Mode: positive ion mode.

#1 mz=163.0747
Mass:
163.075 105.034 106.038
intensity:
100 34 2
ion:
[C10H11O2+ (precursor)] [C7H5O+ loss of C3H6O] -
Call: Ion formula C10H11O2+; adduct and structure open. Confidence 1.00. Eluted at 6.1 min.
Ranked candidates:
  0.38 Allyl benzoate, C=CCOC(=O)c1ccccc1 as [M+H]+
  0.11 Benzoylacetone, CC(=O)CC(=O)c1ccccc1 as [M+H]+
  0.06 3-hydroxypropyl benzoate, O=C(OCCCO)c1ccccc1 as [M+H-H2O]+
  0.45 not listed

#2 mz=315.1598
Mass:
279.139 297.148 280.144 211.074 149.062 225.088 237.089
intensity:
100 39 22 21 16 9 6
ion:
[C19H19O2+ loss of 2 H2O] [C19H21O3+ loss of H2O] - [C14H11O2+] - - [C16H13O2+ loss of C3H10O2]
Call: Ion formula C19H23O4+; adduct and structure open. Confidence 1.00. Eluted at 3.4 min.

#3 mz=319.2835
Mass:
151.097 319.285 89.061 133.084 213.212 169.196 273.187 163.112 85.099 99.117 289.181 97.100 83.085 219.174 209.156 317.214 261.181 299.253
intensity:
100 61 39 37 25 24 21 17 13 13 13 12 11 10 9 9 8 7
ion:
[C6H15O4+] [C18H39O4+ (precursor)] - - - [C12H25+] - - - [C7H15+] - [C7H13+] [C6H11+] - - - - -
Call: Ion C18H39O4+, likely [M+H]+ of C18H38O4; structure open. Confidence 0.95. Eluted at 5.7 min.
Ranked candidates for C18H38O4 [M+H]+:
  0.18 Triethylene Glycol Monododecyl Ether, CCCCCCCCCCCCOCCOCCOCCO
  0.82 not listed

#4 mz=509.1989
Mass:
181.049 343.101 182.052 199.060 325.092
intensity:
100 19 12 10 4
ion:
[C9H9O4+] [C15H19O9+] - [C9H11O5+] [C15H17O8+]
Call: Ion C25H33O11+, likely [M+H]+ of C25H32O11; structure open. Class: Tannins. Confidence 0.98. Eluted at 3.3 min.

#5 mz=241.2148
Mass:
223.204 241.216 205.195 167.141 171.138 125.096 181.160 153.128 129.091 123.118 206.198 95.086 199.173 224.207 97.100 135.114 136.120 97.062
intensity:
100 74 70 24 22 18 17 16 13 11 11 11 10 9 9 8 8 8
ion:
[C15H27O+ loss of H2O] [C15H29O2+ (precursor)] [C15H25+ loss of 2 H2O] - [C10H19O2+ loss of C5H10] [C8H13O+] - [C10H17O+ loss of C5H12O] [C7H13O2+] [C9H15+] - [C7H11+] - - - - - -
Call: Ion C15H29O2+, likely [M+H]+ of C15H28O2; structure open. Confidence 0.93. Eluted at 6.8 min.

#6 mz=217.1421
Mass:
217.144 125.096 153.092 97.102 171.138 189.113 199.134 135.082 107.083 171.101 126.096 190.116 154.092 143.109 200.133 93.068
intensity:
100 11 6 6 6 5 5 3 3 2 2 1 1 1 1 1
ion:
[C11H21O4+ (precursor)] [C8H13O+ loss of C3H8O3] [C9H13O2+ loss of C2H8O2] [C7H13+] [C10H19O2+ loss of CH2O2] [C9H17O4+ loss of C2H4] [C11H19O3+ loss of H2O] - - [C9H15O3+ loss of C2H6O] - - - - - -
Call: Ion formula C11H21O4+; adduct and structure open. Confidence 1.00. Eluted at 4.3 min.

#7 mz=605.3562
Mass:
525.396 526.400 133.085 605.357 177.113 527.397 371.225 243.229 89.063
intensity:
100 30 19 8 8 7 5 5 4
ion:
[C27H57O9+ loss of SO3] - [C6H13O3+] [C27H57O12S+ (precursor)] [C8H17O4+] - [C16H35O9+] - -
Call: Ion C27H57O12S+, likely [M+H]+ of C27H56O12S; structure open. Class: Organic sulfuric acids and derivatives. Confidence 0.94. Eluted at 5.7 min.
Ranked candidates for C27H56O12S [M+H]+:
  0.22 CCCCCCCCCCCOCCOCCOCCOCCOCCOCCOCCOCCOS(=O)(=O)O (in silico)
  0.78 not listed

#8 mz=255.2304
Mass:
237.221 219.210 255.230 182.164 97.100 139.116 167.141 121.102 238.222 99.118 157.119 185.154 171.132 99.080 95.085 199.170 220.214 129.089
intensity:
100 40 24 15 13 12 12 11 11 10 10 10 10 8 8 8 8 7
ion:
[C16H29O+ loss of H2O] [C16H27+ loss of 2 H2O] [C16H31O2+ (precursor)] - [C7H13+] - - [C9H13+] - [C7H15+] - [C11H21O2+ loss of C5H10] - [C6H11O+] [C7H11+] [C12H23O2+ loss of C4H8] - -
Call: Ion formula C16H31O2+; adduct and structure open. Confidence 1.00. Eluted at 6.1 min.

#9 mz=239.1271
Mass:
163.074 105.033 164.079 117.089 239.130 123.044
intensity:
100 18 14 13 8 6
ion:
[C10H11O2+ loss of C3H8O2] [C7H5O+] - - - [C7H7O2+]
Call: Ion C13H19O4+, likely [M+H]+ of C13H18O4; structure open. Class: Benzene and substituted derivatives. Confidence 0.99. Eluted at 4.1 min.
Ranked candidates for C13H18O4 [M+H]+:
  0.30 1-(2-hydroxypropoxy)propan-2-yl benzoate, CC(O)COCC(C)OC(=O)c1ccccc1
  0.12 3-(3-hydroxypropoxy)propyl benzoate, O=C(OCCCOCCCO)c1ccccc1
  0.06 2-(2-hydroxypropoxy)propyl benzoate, CC(O)COC(C)COC(=O)c1ccccc1
  0.06 1-(1-hydroxypropan-2-yloxy)propan-2-yl benzoate, CC(CO)OCC(C)OC(=O)c1ccccc1
  0.03 2-(1-hydroxypropan-2-yloxy)propyl benzoate, CC(CO)OC(C)COC(=O)c1ccccc1
  0.43 not listed

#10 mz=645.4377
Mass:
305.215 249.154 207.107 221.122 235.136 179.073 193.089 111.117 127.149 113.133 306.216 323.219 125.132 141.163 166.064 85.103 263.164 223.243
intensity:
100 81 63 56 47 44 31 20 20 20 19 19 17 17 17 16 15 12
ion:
[C16H33O3S+] - - [C10H21O3S+] [C11H23O3S+] [C7H15O3S+] [C8H17O3S+] [C8H15+] [C9H19+] [C8H17+] - [C19H31O4+] [C9H17+] [C10H21+] - - [C16H23O3+] [C16H31+]
Call: Ion formula C32H69O8S2+; adduct and structure open. Confidence 0.95. Eluted at 5.3 min.

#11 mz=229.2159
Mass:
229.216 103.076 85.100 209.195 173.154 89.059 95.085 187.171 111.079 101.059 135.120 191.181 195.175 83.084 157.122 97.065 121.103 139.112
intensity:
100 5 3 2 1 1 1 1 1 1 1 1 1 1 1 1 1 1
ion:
[C14H29O2+ (precursor)] [C5H11O2+] [C6H13+] - [C10H21O2+ loss of C4H8] - [C7H11+] - [C7H11O+] [C5H9O2+] - - [C13H23O+ loss of CH6O] [C6H11+] [C9H17O2+ loss of C5H12] [C6H9O+] - -
Call: Ion formula C14H29O2+; adduct and structure open. Class: Fatty Acyls. Possibly formed in the source. Confidence 1.00. Eluted at 6.9 min.

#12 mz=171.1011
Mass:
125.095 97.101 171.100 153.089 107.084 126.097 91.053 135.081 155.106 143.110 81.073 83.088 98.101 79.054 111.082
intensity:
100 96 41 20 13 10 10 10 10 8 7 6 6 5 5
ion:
[C8H13O+ loss of CH2O2] [C7H13+ loss of C2H2O3] [C9H15O3+ (precursor)] - - - [C7H7+ loss of C2H8O3] [C9H11O+ loss of 2 H2O] - - - - - [C6H7+ loss of C3H8O3] -
Call: Ion formula C9H15O3+; adduct and structure open. Confidence 0.98. Eluted at 3.1 min.

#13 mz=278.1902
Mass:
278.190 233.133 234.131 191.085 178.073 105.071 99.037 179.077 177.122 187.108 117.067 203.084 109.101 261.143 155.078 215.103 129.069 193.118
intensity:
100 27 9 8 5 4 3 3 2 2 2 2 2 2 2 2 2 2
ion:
[C20H24N+ (precursor)] [C18H17+ loss of C2H7N] - [C15H11+ loss of C5H13N] - - - - - - - - [C8H13+] - - - [C10H9+] -
Call: Ion formula C20H24N+; adduct and structure open. Confidence 1.00. Eluted at 4.2 min.

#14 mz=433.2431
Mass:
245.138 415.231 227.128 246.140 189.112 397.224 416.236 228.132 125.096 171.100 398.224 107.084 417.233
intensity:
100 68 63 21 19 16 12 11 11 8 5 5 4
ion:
[C12H21O5+] [C21H35O8+ loss of H2O] [C12H19O4+] - [C9H17O4+] [C21H33O7+ loss of 2 H2O] - - [C8H13O+] [C9H15O3+] - [C8H11+] -
Call: Ion formula probably C21H37O9+. Eluted at 4.3 min.

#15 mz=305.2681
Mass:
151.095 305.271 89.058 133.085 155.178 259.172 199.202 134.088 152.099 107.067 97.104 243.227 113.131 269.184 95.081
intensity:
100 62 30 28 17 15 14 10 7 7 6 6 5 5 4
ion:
[C6H15O4+] [C17H37O4+ (precursor)] - - [C11H23+] - - - - - - - [C8H17+] - -
Call: Ion C17H37O4+, likely [M+H]+ of C17H36O4; structure open. Class: Organooxygen compounds. Confidence 0.96. Eluted at 5.5 min.
Ranked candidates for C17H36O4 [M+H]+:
  0.58 2-[2-(2-undecoxyethoxy)ethoxy]ethanol, CCCCCCCCCCCOCCOCCOCCO
  0.42 not listed

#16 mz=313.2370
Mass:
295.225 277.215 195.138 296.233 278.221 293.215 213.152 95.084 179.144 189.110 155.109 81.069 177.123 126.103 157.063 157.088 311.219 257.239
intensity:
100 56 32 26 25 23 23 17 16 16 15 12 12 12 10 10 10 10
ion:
[C18H31O3+ loss of H2O] [C18H29O2+ loss of 2 H2O] [C12H19O2+] - - - - [C7H11+] [C12H19O+] [C9H17O4+] - [C6H9+] - - - - - -
Call: Ion formula C18H33O4+; adduct and structure open. Confidence 0.97. Eluted at 4.2 min.

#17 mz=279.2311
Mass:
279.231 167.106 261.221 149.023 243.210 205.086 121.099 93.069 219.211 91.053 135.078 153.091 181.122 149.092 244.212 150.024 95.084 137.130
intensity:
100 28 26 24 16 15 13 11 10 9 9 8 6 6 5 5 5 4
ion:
[C18H31O2+ (precursor)] [C10H15O2+] [C18H29O+ loss of H2O] - [C18H27+ loss of 2 H2O] - - [C7H9+] [C16H27+ loss of C2H4O2] [C7H7+] - [C9H13O2+] [C11H17O2+ loss of C7H14] - - - - -
Call: Ion formula C18H31O2+; adduct and structure open. Class: Fatty Acyls. Confidence 1.00. Eluted at 6.4 min.

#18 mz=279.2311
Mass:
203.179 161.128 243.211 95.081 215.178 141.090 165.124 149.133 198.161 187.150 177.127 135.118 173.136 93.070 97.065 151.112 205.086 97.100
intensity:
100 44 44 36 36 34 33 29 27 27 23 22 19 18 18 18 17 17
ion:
[C15H23+ loss of C3H8O2] - [C18H27+ loss of 2 H2O] - [C16H23+ loss of C2H8O2] [C8H13O2+] - [C11H17+] - - [C12H17O+] - - [C7H9+] [C6H9O+] [C10H15O+] - -
Call: Ion formula C18H31O2+; adduct and structure open. Confidence 0.94. Eluted at 5.5 min.
Ranked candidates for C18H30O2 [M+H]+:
  0.15 CC12CCC3C4CCC(O)CC4CCC3C1CCC2O
  0.10 CC1CCC2C(C)(C)C3CC12CC1OC(C)(C)OC13C
  0.75 not listed

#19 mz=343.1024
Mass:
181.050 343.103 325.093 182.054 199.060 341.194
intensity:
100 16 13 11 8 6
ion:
[C9H9O4+] [C15H19O9+ (precursor)] [C15H17O8+ loss of H2O] - [C9H11O5+] -
Call: Ion formula C15H19O9+; adduct and structure open. Confidence 0.99. Eluted at 2.9 min.

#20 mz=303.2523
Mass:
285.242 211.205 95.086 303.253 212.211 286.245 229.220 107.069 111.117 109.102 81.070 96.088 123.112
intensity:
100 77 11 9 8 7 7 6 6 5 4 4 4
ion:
[C17H33O3+ loss of H2O] [C14H27O+ loss of C3H8O3] [C7H11+] [C17H35O4+ (precursor)] - - - - [C8H15+] [C8H13+] [C6H9+] - -
Call: Tentative: MG 14:0 (C17H34O4, [M+H]+). Branching and the place of the chain on the backbone are not determined. Belongs to monoacylglycerol. Eluted at 6.6 min.

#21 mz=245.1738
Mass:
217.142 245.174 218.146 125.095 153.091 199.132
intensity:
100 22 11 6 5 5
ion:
[C11H21O4+ loss of C2H4] [C13H25O4+ (precursor)] - - - [C11H19O3+ loss of C2H6O]
Call: Formula C13H24O4, ion [M+H]+. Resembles Diethyl azelate (C(CCCC(=O)OCC)CCCC(=O)OCC) but not peak for peak; possibly an isomer. Belongs to Fatty Acyls. Eluted at 5.7 min.

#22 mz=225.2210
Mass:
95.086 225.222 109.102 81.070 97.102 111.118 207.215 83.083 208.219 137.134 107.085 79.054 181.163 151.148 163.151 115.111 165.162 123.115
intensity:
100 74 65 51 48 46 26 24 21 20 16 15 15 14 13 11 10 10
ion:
[C7H11+] [C15H29O+ (precursor)] [C8H13+] [C6H9+] [C7H13+] [C8H15+] - - - - [C8H11+] [C6H7+] - [C11H19+ loss of C4H10O] - [C7H15O+] [C12H21+ loss of C3H8O] -
Call: Ion formula C15H29O+; adduct and structure open. Confidence 1.00. Eluted at 7.2 min.

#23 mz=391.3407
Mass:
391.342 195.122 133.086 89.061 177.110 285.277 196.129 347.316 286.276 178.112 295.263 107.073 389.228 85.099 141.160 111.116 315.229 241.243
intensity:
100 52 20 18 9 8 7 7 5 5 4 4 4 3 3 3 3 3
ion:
[C22H47O5+ (precursor)] [C8H19O5+] - - - [C18H37O2+] - [C20H43O4+ loss of C2H4O] - - [C19H35O2+ loss of C3H12O3] - - - - [C8H15+] - -
Call: Ion C22H47O5+, likely [M+H]+ of C22H46O5; structure open. Class: Organooxygen compounds. Confidence 0.95. Eluted at 6.7 min.
Ranked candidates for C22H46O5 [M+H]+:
  0.48 2-[2-[2-(2-tetradecoxyethoxy)ethoxy]ethoxy]ethanol, CCCCCCCCCCCCCCOCCOCCOCCOCCO
  0.52 not listed

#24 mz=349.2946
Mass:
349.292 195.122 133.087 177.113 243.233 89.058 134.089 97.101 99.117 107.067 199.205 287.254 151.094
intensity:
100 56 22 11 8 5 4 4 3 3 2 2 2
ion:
[C19H41O5+ (precursor)] [C8H19O5+] - - [C15H31O2+] - - [C7H13+] [C7H15+] - [C13H27O+] - -
Call: Ion C19H41O5+, likely [M+H]+ of C19H40O5; structure open. Class: Organooxygen compounds. Confidence 0.93. Eluted at 5.6 min.
Ranked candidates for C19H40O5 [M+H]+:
  0.07 2-[2-[2-(2-undecoxyethoxy)ethoxy]ethoxy]ethanol, CCCCCCCCCCCOCCOCCOCCOCCO
  0.06 2-[2-[2-(2-undecan-2-yloxyethoxy)ethoxy]ethoxy]ethanol, CCCCCCCCCC(C)OCCOCCOCCOCCO
  0.87 not listed

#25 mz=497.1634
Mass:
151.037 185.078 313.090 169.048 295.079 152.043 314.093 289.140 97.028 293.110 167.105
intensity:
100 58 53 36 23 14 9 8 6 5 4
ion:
[C8H7O3+] - [C14H17O8+] [C8H9O4+] [C14H15O7+] - - - [C5H5O2+] - [C10H15O2+]
Call: Ion C23H29O12+, likely [M+H]+ of C23H28O12; structure open. Class: Tannins. Confidence 0.96. Eluted at 3.3 min.
Ranked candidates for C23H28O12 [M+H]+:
  0.44 COc1cc(C(=O)OCC2OC(Oc3cc(OC)c(OC)c(OC)c3)C(O)C(O)C2O)ccc1O
  0.56 not listed

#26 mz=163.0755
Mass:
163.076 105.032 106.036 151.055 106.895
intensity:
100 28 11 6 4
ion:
[C10H11O2+ (precursor)] [C7H5O+ loss of C3H6O] - - -
Call: Ion C10H11O2+, likely [M+H]+ of C10H10O2; structure open. Confidence 0.95. Eluted at 4.0 min.
Ranked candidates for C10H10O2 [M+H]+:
  0.30 Benzoylacetone, CC(=O)CC(=O)c1ccccc1
  0.12 Allyl benzoate, C=CCOC(=O)c1ccccc1
  0.06 [6-(2-methoxyethenyl)cyclohexa-2,4-dien-1-ylidene]methanone, COC=CC1C=CC=CC1=C=O
  0.52 not listed

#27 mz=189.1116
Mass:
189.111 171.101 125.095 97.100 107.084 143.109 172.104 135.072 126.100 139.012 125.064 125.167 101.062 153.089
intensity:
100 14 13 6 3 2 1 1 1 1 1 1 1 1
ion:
[C9H17O4+ (precursor)] [C9H15O3+ loss of H2O] [C8H13O+ loss of CH2O2 + H2O] [C7H13+ loss of C2H4O4] [C8H11+ loss of CH6O4] - - - - - - - - -
Call: [M+H]+ of Azelaic acid (C9H16O4); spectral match. O=C(O)CCCCCCCC(=O)O Regioisomers cannot be ruled out by MS2. Compound class: Lipids and lipid-like molecules > Fatty Acyls. Eluted at 3.1 min.

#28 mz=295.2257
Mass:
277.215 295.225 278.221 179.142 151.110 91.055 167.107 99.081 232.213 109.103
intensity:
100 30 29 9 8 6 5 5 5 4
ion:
[C18H29O2+ loss of H2O] [C18H31O3+ (precursor)] - [C12H19O+] - [C7H7+] [C10H15O2+] [C6H11O+] - -
Call: Ion C18H31O3+, likely [M+H]+ of C18H30O3; structure open. Confidence 0.93. Eluted at 6.1 min.

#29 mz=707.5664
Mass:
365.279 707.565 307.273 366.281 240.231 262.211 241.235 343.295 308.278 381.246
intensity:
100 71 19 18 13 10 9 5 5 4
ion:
- [C38H76N4NaO6+ (precursor)] - - - [C12H28N3O3+] - - - -
Call: Ion formula C38H76N4NaO6+; adduct and structure open. Class: Carboxylic acids and derivatives. Confidence 0.98. Eluted at 4.7 min.

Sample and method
Organism or sample type: Homo sapiens
Acquired on: maXis
Preparation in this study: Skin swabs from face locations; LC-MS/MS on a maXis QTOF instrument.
Material: facial skin swab
Treatment: Colgate facial cleanser
Time: day 1, 24 hours after first use
Title: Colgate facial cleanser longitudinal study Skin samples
